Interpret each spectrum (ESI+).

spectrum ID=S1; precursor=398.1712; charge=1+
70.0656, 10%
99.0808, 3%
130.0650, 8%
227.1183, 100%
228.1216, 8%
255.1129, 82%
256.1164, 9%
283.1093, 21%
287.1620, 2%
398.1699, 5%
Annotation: C21H24N3O5+; most likely C21H23N3O5 as [M+H]+. No structure assigned. Class: Carboxylic acids and derivatives. (p = 0.94). It comes off at 206 s.
Peak formulas, by exact mass: 398.1699 C21H24N3O5+ precursor; 283.1093 C16H15N2O3+ loss of C5H9NO2; 255.1129 C15H15N2O2+ loss of C6H9NO3; 227.1183 C14H15N2O+ loss of C7H9NO4; 130.0650 C9H8N+; 70.0656 C4H8N+

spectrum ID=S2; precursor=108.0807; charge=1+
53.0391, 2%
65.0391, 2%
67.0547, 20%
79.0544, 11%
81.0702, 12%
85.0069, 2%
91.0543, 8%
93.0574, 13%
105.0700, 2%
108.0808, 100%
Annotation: The ion is C7H10N+. (p = 1.00). It comes off at 206 s.
Peak formulas, by exact mass: 108.0808 C7H10N+ precursor; 93.0574 C6H7N+•; 91.0543 C7H7+ loss of NH3; 81.0702 C6H9+ loss of HCN; 79.0544 C6H7+ loss of CH3N; 67.0547 C5H7+ loss of C2H3N; 65.0391 C5H5+ loss of C2H5N; 53.0391 C4H5+ loss of C3H5N

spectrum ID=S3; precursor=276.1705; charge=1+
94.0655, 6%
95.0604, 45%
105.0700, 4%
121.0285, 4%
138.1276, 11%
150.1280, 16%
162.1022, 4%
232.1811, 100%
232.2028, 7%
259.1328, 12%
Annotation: The ion is C15H22N3O2+. (p = 0.95). It comes off at 207 s.
Peak formulas, by exact mass: 232.1811 C14H22N3+ loss of CO2; 150.1280 C10H16N+ loss of C5H6N2O2; 138.1276 C9H16N+ loss of C6H6N2O2; 121.0285 C7H5O2+ loss of C8H17N3; 95.0604 C5H7N2+ loss of C10H15NO2; 94.0655 C6H8N+ loss of C9H14N2O2
Candidates for C15H21N3O2 [M+H]+, with the chance of each: CCCCCc1cccn1C(Cc1cnc[nH]1)C(=O)O (in silico), p=12%; none of these, p=88%

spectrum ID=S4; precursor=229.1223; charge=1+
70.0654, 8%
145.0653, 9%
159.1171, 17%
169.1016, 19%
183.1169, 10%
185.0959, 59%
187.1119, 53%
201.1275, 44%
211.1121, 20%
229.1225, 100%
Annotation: The ion is best explained as C15H17O2+. It comes off at 210 s.
Peak formulas, by exact mass: 229.1225 C15H17O2+ precursor; 211.1121 C15H15O+ loss of H2O; 201.1275 C14H17O+ loss of CO; 187.1119 C13H15O+ loss of C2H2O; 185.0959 C13H13O+ loss of C2H4O; 183.1169 C14H15+ loss of CH2O2; 169.1016 C13H13+ loss of C2H4O2; 159.1171 C12H15+ loss of C3H2O2; 145.0653 C10H9O+ loss of C5H8O

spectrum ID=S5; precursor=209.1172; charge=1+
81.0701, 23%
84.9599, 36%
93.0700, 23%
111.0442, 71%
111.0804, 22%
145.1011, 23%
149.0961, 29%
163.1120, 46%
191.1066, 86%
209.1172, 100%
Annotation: The ion is C12H17O3+. (p = 1.00). It comes off at 211 s.
Peak formulas, by exact mass: 209.1172 C12H17O3+ precursor; 191.1066 C12H15O2+ loss of H2O; 163.1120 C11H15O+ loss of CH2O2; 149.0961 C10H13O+ loss of C2H4O2; 145.1011 C11H13+ loss of CH2O2 + H2O; 111.0804 C7H11O+ loss of C5H6O2; 111.0442 C6H7O2+ loss of C6H10O; 93.0700 C7H9+ loss of C5H8O3; 81.0701 C6H9+ loss of C6H8O3

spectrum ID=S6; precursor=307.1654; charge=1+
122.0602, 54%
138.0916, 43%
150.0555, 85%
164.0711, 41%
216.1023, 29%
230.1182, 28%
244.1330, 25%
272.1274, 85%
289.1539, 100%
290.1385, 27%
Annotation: The ion is C16H23N2O4+. (p = 0.98). It comes off at 212 s.
Peak formulas, by exact mass: 290.1385 C16H20NO4+ loss of NH3; 289.1539 C16H21N2O3+ loss of H2O; 272.1274 C16H18NO3+ loss of H2O + NH3; 244.1330 C15H18NO2+ loss of CH5NO2; 230.1182 C14H16NO2+ loss of C2H7NO2; 216.1023 C13H14NO2+ loss of C3H9NO2; 164.0711 C9H10NO2+ loss of C7H13NO2; 150.0555 C8H8NO2+ loss of C8H15NO2; 138.0916 C8H12NO+ loss of C8H11NO3; 122.0602 C7H8NO+ loss of C9H15NO3

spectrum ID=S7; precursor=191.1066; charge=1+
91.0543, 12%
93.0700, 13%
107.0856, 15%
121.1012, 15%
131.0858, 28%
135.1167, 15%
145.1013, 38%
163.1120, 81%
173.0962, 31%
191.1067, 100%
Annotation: The ion is C12H15O2+. (p = 1.00). It comes off at 212 s.
Peak formulas, by exact mass: 191.1067 C12H15O2+ precursor; 173.0962 C12H13O+ loss of H2O; 163.1120 C11H15O+ loss of CO; 145.1013 C11H13+ loss of CH2O2; 135.1167 C10H15+ loss of C2O2; 131.0858 C10H11+ loss of C2H4O2; 121.1012 C9H13+ loss of C3H2O2; 107.0856 C8H11+ loss of C4H4O2; 93.0700 C7H9+ loss of C5H6O2; 91.0543 C7H7+ loss of C5H8O2

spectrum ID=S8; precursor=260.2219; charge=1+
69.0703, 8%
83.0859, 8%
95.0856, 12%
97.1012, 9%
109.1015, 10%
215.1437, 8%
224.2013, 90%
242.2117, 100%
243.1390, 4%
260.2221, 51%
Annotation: C14H30NO3+; most likely C14H29NO3 as [M+H]+. No structure assigned. Class: Fatty Acyls. (p = 0.99). It comes off at 213 s.
Peak formulas, by exact mass: 260.2221 C14H30NO3+ precursor; 242.2117 C14H28NO2+ loss of H2O; 224.2013 C14H26NO+ loss of 2 H2O; 109.1015 C8H13+ loss of C6H17NO3; 97.1012 C7H13+ loss of C7H17NO3; 95.0856 C7H11+ loss of C7H19NO3; 83.0859 C6H11+ loss of C8H19NO3; 69.0703 C5H9+ loss of C9H21NO3

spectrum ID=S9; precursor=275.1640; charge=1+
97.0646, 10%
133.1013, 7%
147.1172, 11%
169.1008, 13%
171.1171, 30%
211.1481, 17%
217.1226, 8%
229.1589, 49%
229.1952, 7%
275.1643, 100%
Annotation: The ion is C17H23O3+. (p = 1.00). It comes off at 214 s.
Peak formulas, by exact mass: 275.1643 C17H23O3+ precursor; 229.1589 C16H21O+ loss of CH2O2; 217.1226 C14H17O2+ loss of C3H6O; 211.1481 C16H19+ loss of CH2O2 + H2O; 171.1171 C13H15+ loss of C4H8O3; 169.1008 C13H13+ loss of C4H10O3; 147.1172 C11H15+ loss of C6H8O3; 133.1013 C10H13+ loss of C7H10O3; 97.0646 C6H9O+ loss of C11H14O2

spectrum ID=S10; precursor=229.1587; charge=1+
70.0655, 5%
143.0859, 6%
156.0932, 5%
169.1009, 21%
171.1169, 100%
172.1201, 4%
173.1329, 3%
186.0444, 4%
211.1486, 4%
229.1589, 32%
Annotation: The ion is C16H21O+. May be an in-source fragment. (p = 1.00). It comes off at 215 s.
Peak formulas, by exact mass: 229.1589 C16H21O+ precursor; 211.1486 C16H19+ loss of H2O; 171.1169 C13H15+ loss of C3H6O; 169.1009 C13H13+ loss of C3H8O; 143.0859 C11H11+ loss of C5H10O

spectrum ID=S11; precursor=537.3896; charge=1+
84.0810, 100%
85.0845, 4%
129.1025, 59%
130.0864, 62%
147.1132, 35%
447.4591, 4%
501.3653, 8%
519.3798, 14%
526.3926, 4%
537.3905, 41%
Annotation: C30H53N2O6+; most likely C30H52N2O6 as [M+H]+. No structure assigned. Class: Steroids and steroid derivatives. (p = 0.94). It comes off at 215 s.
Peak formulas, by exact mass: 537.3905 C30H53N2O6+ precursor; 519.3798 C30H51N2O5+ loss of H2O; 147.1132 C6H15N2O2+; 130.0864 C6H12NO2+; 129.1025 C6H13N2O+; 84.0810 C5H10N+
Candidates for C30H52N2O6 [M+H]+, with the chance of each: Lys-bMCA, CC(CCC(=O)NC(CCCCN)C(=O)O)C1CCC2C3C(O)C(O)C4CC(O)CCC4(C)C3CCC12C (in silico), p=7%; Lys-CA, CC(CCC(=O)NC(CCCCN)C(=O)O)C1CCC2C3C(O)CC4CC(O)CCC4(C)C3CC(O)C12C, p=5%; none of these, p=88%

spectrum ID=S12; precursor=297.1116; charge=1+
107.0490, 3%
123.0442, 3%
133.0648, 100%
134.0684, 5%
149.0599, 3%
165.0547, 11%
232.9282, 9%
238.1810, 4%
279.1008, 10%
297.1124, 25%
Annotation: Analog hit: Enterolactone | O=C1OCC(Cc2cccc(O)c2)C1Cc1cccc(O)c1 | [M+H-H2O]+ | delta +15.9949 | +O. Ion formula C18H17O4+. Most simply an extra oxygen (hydroxylated or oxidized form), position undetermined. The link is tentative. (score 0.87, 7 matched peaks). It comes off at 216 s.
Peak formulas, by exact mass: 297.1124 C18H17O4+ precursor; 279.1008 C18H15O3+ loss of H2O; 165.0547 C9H9O3+ loss of C9H8O; 149.0599 C9H9O2+ loss of C9H8O2; 133.0648 C9H9O+ loss of C9H8O3; 123.0442 C7H7O2+ loss of C11H10O2; 107.0490 C7H7O+ loss of C11H10O3

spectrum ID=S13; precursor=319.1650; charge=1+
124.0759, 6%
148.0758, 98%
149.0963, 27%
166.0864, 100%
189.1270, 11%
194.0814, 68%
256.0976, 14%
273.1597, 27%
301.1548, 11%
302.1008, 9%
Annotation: C17H23N2O4+; most likely C17H22N2O4 as [M+H]+. No structure assigned. (p = 0.93). It comes off at 217 s.
Peak formulas, by exact mass: 301.1548 C17H21N2O3+ loss of H2O; 273.1597 C16H21N2O2+ loss of CH2O2; 256.0976 C15H14NO3+ loss of C2H9NO; 194.0814 C10H12NO3+ loss of C7H11NO; 189.1270 C13H17O+ loss of C4H6N2O3; 166.0864 C9H12NO2+ loss of C8H11NO2; 149.0963 C10H13O+ loss of C7H10N2O3; 148.0758 C9H10NO+ loss of C8H13NO3; 124.0759 C7H10NO+ loss of C10H13NO3

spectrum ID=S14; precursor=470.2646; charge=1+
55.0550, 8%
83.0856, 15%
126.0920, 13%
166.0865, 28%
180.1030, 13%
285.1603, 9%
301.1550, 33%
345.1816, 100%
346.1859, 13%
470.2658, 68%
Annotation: The ion is C26H36N3O5+. May be an in-source fragment. (p = 0.91). It comes off at 217 s.
Peak formulas, by exact mass: 470.2658 C26H36N3O5+ precursor; 345.1816 C19H25N2O4+ loss of C7H11NO; 301.1550 C17H21N2O3+ loss of C9H15NO2; 285.1603 C17H21N2O2+ loss of C9H15NO3; 180.1030 C10H14NO2+; 166.0865 C9H12NO2+; 126.0920 C7H12NO+; 83.0856 C6H11+; 55.0550 C4H7+

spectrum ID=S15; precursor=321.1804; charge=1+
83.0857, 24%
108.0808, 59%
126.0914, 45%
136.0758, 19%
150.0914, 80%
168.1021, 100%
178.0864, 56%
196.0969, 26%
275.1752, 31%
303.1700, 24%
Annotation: C17H25N2O4+; most likely C17H24N2O4 as [M+H]+. No structure assigned. (p = 0.92). It comes off at 220 s.
Peak formulas, by exact mass: 303.1700 C17H23N2O3+ loss of H2O; 275.1752 C16H23N2O2+ loss of CH2O2; 196.0969 C10H14NO3+ loss of C7H11NO; 178.0864 C10H12NO2+ loss of C7H13NO2; 168.1021 C9H14NO2+ loss of C8H11NO2; 150.0914 C9H12NO+ loss of C8H13NO3; 136.0758 C8H10NO+ loss of C9H15NO3; 126.0914 C7H12NO+ loss of C10H13NO3; 108.0808 C7H10N+; 83.0857 C6H11+

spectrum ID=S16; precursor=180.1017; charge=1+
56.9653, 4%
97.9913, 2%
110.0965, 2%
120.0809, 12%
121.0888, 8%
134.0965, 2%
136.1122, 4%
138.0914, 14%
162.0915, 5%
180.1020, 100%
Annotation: The ion is C10H14NO2+. (p = 0.99). It comes off at 220 s.
Peak formulas, by exact mass: 180.1020 C10H14NO2+ precursor; 162.0915 C10H12NO+ loss of H2O; 138.0914 C8H12NO+ loss of C2H2O; 136.1122 C9H14N+ loss of CO2; 134.0965 C9H12N+ loss of CH2O2; 121.0888 C8H11N+•; 120.0809 C8H10N+ loss of C2H4O2; 110.0965 C7H12N+ loss of C3H2O2

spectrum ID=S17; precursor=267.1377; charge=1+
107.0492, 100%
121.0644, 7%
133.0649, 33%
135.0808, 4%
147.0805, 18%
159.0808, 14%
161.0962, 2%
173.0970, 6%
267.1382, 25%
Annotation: The ion is C18H19O2+. (p = 1.00). It comes off at 222 s.
Peak formulas, by exact mass: 267.1382 C18H19O2+ precursor; 173.0970 C12H13O+ loss of C6H6O; 159.0808 C11H11O+ loss of C7H8O; 147.0805 C10H11O+ loss of C8H8O; 133.0649 C9H9O+ loss of C9H10O; 121.0644 C8H9O+ loss of C10H10O; 107.0492 C7H7O+ loss of C11H12O

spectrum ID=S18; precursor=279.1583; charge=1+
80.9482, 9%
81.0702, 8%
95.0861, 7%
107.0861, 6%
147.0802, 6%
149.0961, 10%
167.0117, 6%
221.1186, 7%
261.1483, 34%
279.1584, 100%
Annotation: Ion formula probably C16H23O4+. (p = 0.83). It comes off at 223 s.
Peak formulas, by exact mass: 279.1584 C16H23O4+ precursor; 261.1483 C16H21O3+ loss of H2O; 149.0961 C10H13O+ loss of C6H10O3; 147.0802 C10H11O+ loss of C6H12O3; 107.0861 C8H11+ loss of C8H12O4; 95.0861 C7H11+ loss of C9H12O4; 81.0702 C6H9+ loss of C10H14O4

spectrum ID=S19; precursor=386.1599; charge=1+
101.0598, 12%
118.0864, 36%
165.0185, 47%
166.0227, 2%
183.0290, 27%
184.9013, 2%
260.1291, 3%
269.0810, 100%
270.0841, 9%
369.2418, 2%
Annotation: Ion formula probably C21H24NO6+. (p = 0.80). It comes off at 225 s.
Peak formulas, by exact mass: 269.0810 C16H13O4+ loss of C5H11NO2; 183.0290 C8H7O5+; 165.0185 C8H5O4+; 118.0864 C5H12NO2+; 101.0598 C5H9O2+

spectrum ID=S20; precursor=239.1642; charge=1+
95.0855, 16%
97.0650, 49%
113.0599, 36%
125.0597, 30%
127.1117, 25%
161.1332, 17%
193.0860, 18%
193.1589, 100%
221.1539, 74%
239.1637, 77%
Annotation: The ion is C14H23O3+. (p = 1.00). It comes off at 225 s.
Peak formulas, by exact mass: 239.1637 C14H23O3+ precursor; 221.1539 C14H21O2+ loss of H2O; 193.1589 C13H21O+ loss of CH2O2; 161.1332 C12H17+ loss of C2H6O3; 127.1117 C8H15O+ loss of C6H8O2; 125.0597 C7H9O2+ loss of C7H14O; 113.0599 C6H9O2+ loss of C8H14O; 97.0650 C6H9O+ loss of C8H14O2; 95.0855 C7H11+ loss of C7H12O3
Candidates for C14H22O3 [M+H]+, with the chance of each: 3,4-Dimethyl-5-pentyl-2-furanpropanoic acid, CCCCCc1oc(CCC(=O)O)c(C)c1C, p=7%; none of these, p=93%

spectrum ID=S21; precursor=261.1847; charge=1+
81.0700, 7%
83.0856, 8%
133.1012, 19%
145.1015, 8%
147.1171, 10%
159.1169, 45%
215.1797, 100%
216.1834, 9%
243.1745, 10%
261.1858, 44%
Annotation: C17H25O2+; most likely C17H24O2 as [M+H]+. No structure assigned. (p = 0.71). It comes off at 227 s.
Peak formulas, by exact mass: 261.1858 C17H25O2+ precursor; 243.1745 C17H23O+ loss of H2O; 215.1797 C16H23+ loss of CH2O2; 159.1169 C12H15+ loss of C5H10O2; 147.1171 C11H15+ loss of C6H10O2; 145.1015 C11H13+ loss of C6H12O2; 133.1012 C10H13+ loss of C7H12O2; 83.0856 C6H11+ loss of C11H14O2; 81.0700 C6H9+ loss of C11H16O2

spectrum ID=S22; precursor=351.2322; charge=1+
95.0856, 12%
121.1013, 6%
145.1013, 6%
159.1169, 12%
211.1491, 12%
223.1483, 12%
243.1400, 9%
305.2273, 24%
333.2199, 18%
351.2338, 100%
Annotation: The ion is C24H31O2+. Class: Steroids and steroid derivatives. (p = 1.00). It comes off at 228 s.
Peak formulas, by exact mass: 351.2338 C24H31O2+ precursor; 305.2273 C23H29+ loss of CH2O2; 223.1483 C17H19+ loss of C7H12O2; 211.1491 C16H19+ loss of C8H12O2; 159.1169 C12H15+ loss of C12H16O2; 145.1013 C11H13+; 121.1013 C9H13+; 95.0856 C7H11+

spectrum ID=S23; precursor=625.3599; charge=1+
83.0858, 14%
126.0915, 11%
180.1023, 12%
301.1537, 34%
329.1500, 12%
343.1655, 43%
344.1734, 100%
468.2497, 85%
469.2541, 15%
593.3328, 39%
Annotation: C34H49N4O7+; most likely C34H48N4O7 as [M+H]+. No structure assigned. Class: Tetrapyrroles and derivatives. (p = 0.98). It comes off at 229 s.
Peak formulas, by exact mass: 593.3328 C33H45N4O6+ loss of CH4O; 468.2497 C26H34N3O5+ loss of C8H15NO2; 344.1734 C19H24N2O4+•; 343.1655 C19H23N2O4+; 329.1500 C18H21N2O4+; 301.1537 C17H21N2O3+; 180.1023 C10H14NO2+; 126.0915 C7H12NO+; 83.0858 C6H11+

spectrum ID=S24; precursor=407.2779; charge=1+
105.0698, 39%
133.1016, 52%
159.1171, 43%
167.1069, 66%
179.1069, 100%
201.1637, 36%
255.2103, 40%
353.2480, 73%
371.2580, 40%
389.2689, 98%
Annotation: C24H39O5+; most likely C24H38O5 as [M+H]+. No structure assigned. (p = 0.78). It comes off at 231 s.
Peak formulas, by exact mass: 389.2689 C24H37O4+ loss of H2O; 371.2580 C24H35O3+ loss of 2 H2O; 353.2480 C24H33O2+ loss of 3 H2O; 255.2103 C19H27+ loss of C5H12O5; 201.1637 C15H21+; 179.1069 C11H15O2+; 167.1069 C10H15O2+; 159.1171 C12H15+; 133.1016 C10H13+; 105.0698 C8H9+

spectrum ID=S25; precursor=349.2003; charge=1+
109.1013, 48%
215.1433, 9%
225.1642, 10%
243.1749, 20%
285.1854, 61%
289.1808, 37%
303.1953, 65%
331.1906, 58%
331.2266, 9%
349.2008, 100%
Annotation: C20H29O5+; most likely C20H28O5 as [M+H]+. No structure assigned. (p = 0.93). It comes off at 234 s.
Peak formulas, by exact mass: 349.2008 C20H29O5+ precursor; 331.1906 C20H27O4+ loss of H2O; 303.1953 C19H27O3+ loss of CH2O2; 289.1808 C18H25O3+ loss of C2H4O2; 285.1854 C19H25O2+ loss of CH2O2 + H2O; 243.1749 C17H23O+ loss of C3H6O4; 225.1642 C17H21+ loss of C3H8O5; 215.1433 C15H19O+ loss of C5H10O4; 109.1013 C8H13+

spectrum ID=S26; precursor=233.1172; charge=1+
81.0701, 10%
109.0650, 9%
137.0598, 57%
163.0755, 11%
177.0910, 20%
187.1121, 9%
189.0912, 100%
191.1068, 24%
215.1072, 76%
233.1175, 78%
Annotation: The ion is C14H17O3+. (p = 1.00). It comes off at 234 s.
Peak formulas, by exact mass: 233.1175 C14H17O3+ precursor; 215.1072 C14H15O2+ loss of H2O; 191.1068 C12H15O2+ loss of C2H2O; 189.0912 C12H13O2+ loss of C2H4O; 187.1121 C13H15O+ loss of CH2O2; 177.0910 C11H13O2+ loss of C3H4O; 163.0755 C10H11O2+ loss of C4H6O; 137.0598 C8H9O2+ loss of C6H8O; 109.0650 C7H9O+ loss of C7H8O2; 81.0701 C6H9+ loss of C8H8O3

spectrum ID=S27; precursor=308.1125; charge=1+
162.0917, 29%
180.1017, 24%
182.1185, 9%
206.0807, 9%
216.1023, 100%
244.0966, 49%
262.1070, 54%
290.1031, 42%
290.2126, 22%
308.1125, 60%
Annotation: C15H18NO6+; most likely C15H17NO6 as [M+H]+. No structure assigned. (p = 0.84). It comes off at 237 s.
Peak formulas, by exact mass: 308.1125 C15H18NO6+ precursor; 290.1031 C15H16NO5+ loss of H2O; 262.1070 C14H16NO4+ loss of CH2O2; 244.0966 C14H14NO3+ loss of CH2O2 + H2O; 216.1023 C13H14NO2+ loss of C2H4O4; 206.0807 C11H12NO3+ loss of C4H6O3; 180.1017 C10H14NO2+ loss of C5H4O4; 162.0917 C10H12NO+ loss of C5H6O5

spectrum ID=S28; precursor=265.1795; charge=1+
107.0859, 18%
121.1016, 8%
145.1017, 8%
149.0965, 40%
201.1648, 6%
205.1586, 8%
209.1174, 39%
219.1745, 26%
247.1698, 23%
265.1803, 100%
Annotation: The ion is C16H25O3+. (p = 1.00). It comes off at 237 s.
Peak formulas, by exact mass: 265.1803 C16H25O3+ precursor; 247.1698 C16H23O2+ loss of H2O; 219.1745 C15H23O+ loss of CH2O2; 209.1174 C12H17O3+ loss of C4H8; 205.1586 C14H21O+ loss of C2H4O2; 201.1648 C15H21+ loss of CH2O2 + H2O; 149.0965 C10H13O+ loss of C6H12O2; 145.1017 C11H13+ loss of C5H12O3; 121.1016 C9H13+ loss of C7H12O3; 107.0859 C8H11+ loss of C8H14O3

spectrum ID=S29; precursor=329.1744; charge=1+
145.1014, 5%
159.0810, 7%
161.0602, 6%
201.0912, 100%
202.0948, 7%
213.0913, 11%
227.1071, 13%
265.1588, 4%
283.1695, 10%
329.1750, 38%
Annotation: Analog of 1,4a-dimethyl-9-oxo-7-propan-2-yl-3,4,10,10a-tetrahydro-2H-phenanthrene-1-carboxylic acid (CC(C)c1ccc2c(c1)C(=O)CC1C(C)(C(=O)O)CCCC21C); mass difference +13.9793, +O -H2. Likely C20H24O4, observed as [M+H]+. Reads as CH2 oxidized to a carbonyl. The link is tentative. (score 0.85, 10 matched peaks). It comes off at 238 s.
Peak formulas, by exact mass: 329.1750 C20H25O4+ precursor; 283.1695 C19H23O2+ loss of CH2O2; 265.1588 C19H21O+ loss of CH2O2 + H2O; 227.1071 C15H15O2+ loss of C5H10O2; 213.0913 C14H13O2+ loss of C6H12O2; 201.0912 C13H13O2+ loss of C7H12O2; 161.0602 C10H9O2+ loss of C10H16O2

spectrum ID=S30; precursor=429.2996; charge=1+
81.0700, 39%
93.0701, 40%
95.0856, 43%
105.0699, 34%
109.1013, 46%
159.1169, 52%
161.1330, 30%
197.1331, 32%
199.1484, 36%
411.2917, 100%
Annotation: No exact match. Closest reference: Gitoxigenin, CC12CCC(O)CC1CCC1C2CCC2(C)C(C3=CC(=O)OC3)C(O)CC12O ([M+H-H2O]+ 373.2373), shifted by +56.0626 (+C4H8). That gives C27H41O4+. Treat the relationship as a lead only. It comes off at 239 s.
Peak formulas, by exact mass: 411.2917 C27H39O3+ loss of H2O; 199.1484 C15H19+; 197.1331 C15H17+; 161.1330 C12H17+; 159.1169 C12H15+; 109.1013 C8H13+; 105.0699 C8H9+; 95.0856 C7H11+; 93.0701 C7H9+; 81.0700 C6H9+

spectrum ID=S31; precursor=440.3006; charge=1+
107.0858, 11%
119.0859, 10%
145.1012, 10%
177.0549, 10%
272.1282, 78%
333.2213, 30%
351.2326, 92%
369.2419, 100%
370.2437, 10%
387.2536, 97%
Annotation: C24H42NO6+; most likely C24H38O6 as [M+NH4]+. No structure assigned. Class: Steroids and steroid derivatives. (p = 0.94). It comes off at 240 s.
Peak formulas, by exact mass: 387.2536 C24H35O4+ loss of 2 H2O + NH3; 369.2419 C24H33O3+ loss of H9NO3; 351.2326 C24H31O2+ loss of H11NO4; 177.0549 C10H9O3+; 145.1012 C11H13+; 119.0859 C9H11+; 107.0858 C8H11+
Candidates for C24H38O6 [M+NH4]+, with the chance of each: CC(CCC(=O)O)C1CCC2C3C(=O)C(O)C4CC(O)CCC4(C)C3CC(O)C12C, p=15%; CC(CCC(=O)O)C1CCC2C3C(O)CC4CC(O)CCC4(C)C3C(=O)C(O)C12C, p=9%; none of these, p=76%

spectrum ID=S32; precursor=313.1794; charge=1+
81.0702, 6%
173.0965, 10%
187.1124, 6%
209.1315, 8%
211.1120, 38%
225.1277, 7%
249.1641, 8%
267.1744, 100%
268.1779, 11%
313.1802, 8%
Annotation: The ion is C20H25O3+. (p = 1.00). It comes off at 240 s.
Peak formulas, by exact mass: 313.1802 C20H25O3+ precursor; 267.1744 C19H23O+ loss of CH2O2; 249.1641 C19H21+ loss of CH2O2 + H2O; 225.1277 C16H17O+ loss of C4H8O2; 211.1120 C15H15O+ loss of C5H10O2; 187.1124 C13H15O+ loss of C7H10O2; 173.0965 C12H13O+ loss of C8H12O2; 81.0702 C6H9+

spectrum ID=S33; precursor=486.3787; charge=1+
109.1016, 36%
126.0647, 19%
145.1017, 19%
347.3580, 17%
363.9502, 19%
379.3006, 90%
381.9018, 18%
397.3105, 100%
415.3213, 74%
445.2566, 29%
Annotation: C27H52NO6+; most likely C27H48O6 as [M+NH4]+. No structure assigned. Class: Steroids and steroid derivatives. (p = 0.95). It comes off at 241 s.
Peak formulas, by exact mass: 415.3213 C27H43O3+ loss of H9NO3; 397.3105 C27H41O2+ loss of H11NO4; 145.1017 C11H13+; 109.1016 C8H13+
Candidates for C27H48O6 [M+NH4]+, with the chance of each: 5alpha-cholestane-3beta,4beta,6beta,8,15beta,24-hexaol, CC(C)C(O)CCC(C)C1CC(O)C2C1(C)CCC1C3(C)CCC(O)C(O)C3C(O)CC12O, p=5%; 5beta-Dermophol, CC(CCCC(O)(CO)CO)C1CCC2C3C(O)CC4CC(O)CCC4(C)C3CC(O)C12C, p=4%; CC(C)C(O)CCC(C)C1CC(O)C2C1(C)CCC1C2(O)CC(O)C2(O)CC(O)CCC12C, p=4%; 5alpha-cholestan-3beta,6alpha,8,15beta,16beta,26-hexol, CC(CO)CCCC(C)C1C(O)C(O)C2C1(C)CCC1C3(C)CCC(O)CC3C(O)CC12O, p=3%; none of these, p=84%

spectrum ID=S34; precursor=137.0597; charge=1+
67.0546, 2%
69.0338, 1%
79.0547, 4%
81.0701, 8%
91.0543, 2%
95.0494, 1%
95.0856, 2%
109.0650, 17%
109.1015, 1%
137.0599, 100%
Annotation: The ion is C8H9O2+. (p = 1.00). It comes off at 243 s.
Peak formulas, by exact mass: 137.0599 C8H9O2+ precursor; 109.0650 C7H9O+ loss of CO; 95.0494 C6H7O+ loss of C2H2O; 91.0543 C7H7+ loss of CH2O2; 81.0701 C6H9+ loss of C2O2; 79.0547 C6H7+ loss of C2H2O2; 69.0338 C4H5O+ loss of C4H4O; 67.0546 C5H7+ loss of C3H2O2

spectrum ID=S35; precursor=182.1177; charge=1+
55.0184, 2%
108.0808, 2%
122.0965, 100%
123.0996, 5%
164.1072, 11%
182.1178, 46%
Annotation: The ion is C10H16NO2+. (p = 1.00). It comes off at 244 s.
Peak formulas, by exact mass: 182.1178 C10H16NO2+ precursor; 164.1072 C10H14NO+ loss of H2O; 122.0965 C8H12N+ loss of C2H4O2

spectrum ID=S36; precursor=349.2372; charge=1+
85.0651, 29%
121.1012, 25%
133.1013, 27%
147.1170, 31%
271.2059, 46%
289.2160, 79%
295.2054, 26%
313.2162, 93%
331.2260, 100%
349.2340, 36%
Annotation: C21H33O4+; most likely C21H32O4 as [M+H]+. No structure assigned. (p = 0.91). It comes off at 245 s.
Peak formulas, by exact mass: 349.2340 C21H33O4+ precursor; 331.2260 C21H31O3+ loss of H2O; 313.2162 C21H29O2+ loss of 2 H2O; 295.2054 C21H27O+ loss of 3 H2O; 289.2160 C19H29O2+ loss of C2H4O2; 271.2059 C19H27O+ loss of C2H6O3; 147.1170 C11H15+; 133.1013 C10H13+; 121.1012 C9H13+; 85.0651 C5H9O+
Candidates for C21H32O4 [M+H]+, with the chance of each: CC(=O)C1(O)CCC2C3CCC4CC(O)CCC4(C)C3C(=O)CC21C, p=35%; CC(=O)C1CCC2C3CCC4CC(O)C(O)CC4(C)C3C(=O)CC12C, p=9%; Alfadolone, CC12CC(=O)C3C(CCC4CC(O)CCC43C)C1CCC2C(=O)CO, p=8%; CC(=O)C1CCC2C3CCC4CC(=O)C(O)(O)CC4(C)C3CCC12C, p=4%; CC(=O)C1CCC2C3CCC4CC5(O)CCC4(C)C3(O5)C(O)CC12C, p=3%; none of these, p=41%

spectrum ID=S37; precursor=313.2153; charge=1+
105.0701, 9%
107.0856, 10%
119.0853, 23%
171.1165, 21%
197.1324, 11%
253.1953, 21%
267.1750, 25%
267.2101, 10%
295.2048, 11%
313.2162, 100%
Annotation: Ion formula probably C21H29O2+. (p = 0.87). It comes off at 246 s.
Peak formulas, by exact mass: 313.2162 C21H29O2+ precursor; 295.2048 C21H27O+ loss of H2O; 267.2101 C20H27+ loss of CH2O2; 267.1750 C19H23O+ loss of C2H6O; 253.1953 C19H25+ loss of C2H4O2; 197.1324 C15H17+ loss of C6H12O2; 171.1165 C13H15+ loss of C8H14O2; 119.0853 C9H11+ loss of C12H18O2; 107.0856 C8H11+; 105.0701 C8H9+

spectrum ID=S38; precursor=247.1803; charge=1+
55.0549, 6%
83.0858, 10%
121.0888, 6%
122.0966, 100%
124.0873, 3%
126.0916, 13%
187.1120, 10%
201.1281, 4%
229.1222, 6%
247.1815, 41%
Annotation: The ion is C15H23N2O+. (p = 0.98). It comes off at 246 s.
Peak formulas, by exact mass: 247.1815 C15H23N2O+ precursor; 187.1120 C13H15O+ loss of C2H8N2; 126.0916 C7H12NO+ loss of C8H11N; 122.0966 C8H12N+ loss of C7H11NO; 83.0858 C6H11+ loss of C9H12N2O; 55.0549 C4H7+ loss of C11H16N2O

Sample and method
Source: Rattus norvegicus
Instrument: Q Exactive
Preparation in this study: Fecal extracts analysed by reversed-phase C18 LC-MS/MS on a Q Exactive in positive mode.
Study design: Fecal metabolomics of rats on a control or prebiotic diet, housed under normal light-dark cycles (NLD) or chronic disruption of rhythms (CDR), with sleep disruption (SD) or home cage (HC) conditions. The study asks how diet and circadian disruption change the gut metabolome.
Setting: normal light-dark cycle
Material: feces
Treatment: prebiotic diet
Title: ONR Primary - Rat - fecal
Repository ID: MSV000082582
